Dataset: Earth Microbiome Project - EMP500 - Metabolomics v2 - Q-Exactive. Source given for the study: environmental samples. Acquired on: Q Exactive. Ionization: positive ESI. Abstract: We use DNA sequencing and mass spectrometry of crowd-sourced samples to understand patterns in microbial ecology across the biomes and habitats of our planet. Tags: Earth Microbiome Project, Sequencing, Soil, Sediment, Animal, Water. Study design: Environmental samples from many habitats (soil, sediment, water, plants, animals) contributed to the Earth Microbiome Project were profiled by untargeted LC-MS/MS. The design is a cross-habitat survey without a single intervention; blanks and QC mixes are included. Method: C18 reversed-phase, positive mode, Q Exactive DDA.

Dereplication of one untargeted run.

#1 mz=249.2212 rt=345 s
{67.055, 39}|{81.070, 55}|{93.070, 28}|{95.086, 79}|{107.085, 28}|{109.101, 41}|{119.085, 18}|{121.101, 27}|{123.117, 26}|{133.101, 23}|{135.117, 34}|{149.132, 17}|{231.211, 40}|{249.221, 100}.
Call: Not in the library, but it fragments like 2,4,6-Tri-tert-butylphenol (CC(C)(C)c1cc(C(C)(C)C)c(O)c(C(C)(C)C)c1) offset by -14.0157 = -CH2. Formula C17H28O, [M+H]+. Most simply one CH2 fewer (demethylated form or lower homolog), position undetermined. The scaffold is a hypothesis.
Annotated peaks: 67.055: C5H7+; 81.070: C6H9+; 93.070: C7H9+; 95.086: C7H11+; 107.085: C8H11+; 109.101: C8H13+; 119.085: C9H11+; 121.101: C9H13+; 123.117: C9H15+; 133.101: C10H13+; 135.117: C10H15+; 149.132: C11H17+; 231.211: C17H27+ (H2O lost); 249.221: C17H29O+ precursor

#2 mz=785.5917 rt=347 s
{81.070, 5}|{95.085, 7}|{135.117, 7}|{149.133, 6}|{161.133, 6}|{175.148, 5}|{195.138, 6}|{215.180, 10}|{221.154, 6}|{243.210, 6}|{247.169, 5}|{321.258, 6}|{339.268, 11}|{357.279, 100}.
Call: Composition C48H81O8+; not identified further. Likely class: Steroids and steroid derivatives. Confidence 1.00.
Annotated peaks: 81.070: C6H9+; 95.085: C7H11+; 135.117: C10H15+; 149.133: C11H17+; 161.133: C12H17+; 175.148: C13H19+; 195.138: C12H19O2+; 215.180: C16H23+; 221.154: C14H21O2+; 243.210: C18H27+; 247.169: C16H23O2+; 321.258: C24H33+; 339.268: C24H35O+; 357.279: C24H37O2+
Ranked candidates for C24H40O4 [2M+H]+: Deoxycholic acid, CC(CCC(=O)O)C1CCC2C3CCC4CC(O)CCC4(C)C3CC(O)C12C (30%); ChenoDeoxyCholic acid, CC(CCC(=O)O)C1CCC2C3C(O)CC4CC(O)CCC4(C)C3CCC12C (14%); Hyodeoxycholic acid, CC(CCC(=O)O)C1CCC2C3CC(O)C4CC(O)CCC4(C)C3CCC12C (7%); 1beta,3alpha-Dihydroxy-5beta-cholan-24-oic Acid, CC(CCC(=O)O)C1CCC2C3CCC4CC(O)CC(O)C4(C)C3CCC12C (4%); CC(CCC(=O)O)C1CCC2C3CCC4CC(O)CCC4(C)C3C(O)CC12C (4%); other (41%)

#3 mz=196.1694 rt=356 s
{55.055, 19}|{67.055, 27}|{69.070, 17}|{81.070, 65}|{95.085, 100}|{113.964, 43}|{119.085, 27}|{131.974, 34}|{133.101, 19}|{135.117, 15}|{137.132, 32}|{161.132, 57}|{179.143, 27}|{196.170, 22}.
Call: Composition C12H22NO+; not identified further. May be an in-source fragment. Confidence 0.98.
Annotated peaks: 55.055: C4H7+; 67.055: C5H7+; 69.070: C5H9+; 81.070: C6H9+; 95.085: C7H11+; 119.085: C9H11+ (C3H11NO lost); 133.101: C10H13+ (C2H9NO lost); 135.117: C10H15+ (C2H7NO lost); 137.132: C10H17+ (C2H5NO lost); 161.132: C12H17+ (H2O + NH3 lost); 179.143: C12H19O+ (NH3 lost); 196.170: C12H22NO+ precursor

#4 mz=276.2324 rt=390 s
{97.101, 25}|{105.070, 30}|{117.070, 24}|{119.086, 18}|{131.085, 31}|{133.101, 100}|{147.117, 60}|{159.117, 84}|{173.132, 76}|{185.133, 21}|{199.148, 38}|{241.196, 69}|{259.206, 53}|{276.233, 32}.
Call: Ion formula probably C18H30NO+. Confidence 0.78.
Annotated peaks: 97.101: C7H13+; 105.070: C8H9+; 117.070: C9H9+; 119.086: C9H11+; 131.085: C10H11+; 133.101: C10H13+; 147.117: C11H15+; 159.117: C12H15+; 173.132: C13H17+; 199.148: C15H19+ (C3H11NO lost); 241.196: C18H25+ (H2O + NH3 lost); 259.206: C18H27O+ (NH3 lost); 276.233: C18H30NO+ precursor

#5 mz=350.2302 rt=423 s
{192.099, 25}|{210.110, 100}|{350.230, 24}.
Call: Likely formula C18H33NO4 ([M+Na]+, ion C18H33NNaO4+). Confidence 0.91.
Annotated peaks: 192.099: C9H15NNaO2+; 210.110: C9H17NNaO3+; 350.230: C18H33NNaO4+ precursor

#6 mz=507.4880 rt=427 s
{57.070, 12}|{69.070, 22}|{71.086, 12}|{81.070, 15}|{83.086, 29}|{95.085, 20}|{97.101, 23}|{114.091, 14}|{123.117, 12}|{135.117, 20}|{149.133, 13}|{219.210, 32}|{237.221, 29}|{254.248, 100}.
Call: Composition C32H63N2O2+; not identified further. Confidence 0.92.
Annotated peaks: 57.070: C4H9+; 69.070: C5H9+; 71.086: C5H11+; 81.070: C6H9+; 83.086: C6H11+; 95.085: C7H11+; 97.101: C7H13+; 114.091: C6H12NO+; 123.117: C9H15+; 135.117: C10H15+; 149.133: C11H17+; 219.210: C16H27+; 237.221: C16H29O+; 254.248: C16H32NO+

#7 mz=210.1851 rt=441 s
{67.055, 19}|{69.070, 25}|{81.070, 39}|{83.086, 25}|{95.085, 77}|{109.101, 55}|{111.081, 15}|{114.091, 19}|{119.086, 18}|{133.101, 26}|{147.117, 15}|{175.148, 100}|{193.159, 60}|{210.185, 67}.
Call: Composition C13H24NO+; not identified further. Confidence 1.00.
Annotated peaks: 67.055: C5H7+; 69.070: C5H9+; 81.070: C6H9+; 83.086: C6H11+; 95.085: C7H11+; 109.101: C8H13+; 111.081: C7H11O+ (C6H13N lost); 114.091: C6H12NO+ (C7H12 lost); 133.101: C10H13+ (C3H11NO lost); 147.117: C11H15+ (C2H9NO lost); 175.148: C13H19+ (H2O + NH3 lost); 193.159: C13H21O+ (NH3 lost); 210.185: C13H24NO+ precursor

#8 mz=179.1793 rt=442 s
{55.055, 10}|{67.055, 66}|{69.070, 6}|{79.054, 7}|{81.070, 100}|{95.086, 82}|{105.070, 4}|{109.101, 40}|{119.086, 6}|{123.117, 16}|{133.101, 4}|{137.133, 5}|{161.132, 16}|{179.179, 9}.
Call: Composition C13H23+; not identified further. Confidence 1.00.
Annotated peaks: 55.055: C4H7+; 67.055: C5H7+; 69.070: C5H9+; 79.054: C6H7+; 81.070: C6H9+ (C7H14 lost); 95.086: C7H11+ (C6H12 lost); 109.101: C8H13+ (C5H10 lost); 123.117: C9H15+ (C4H8 lost); 137.133: C10H17+ (C3H6 lost); 179.179: C13H23+ precursor
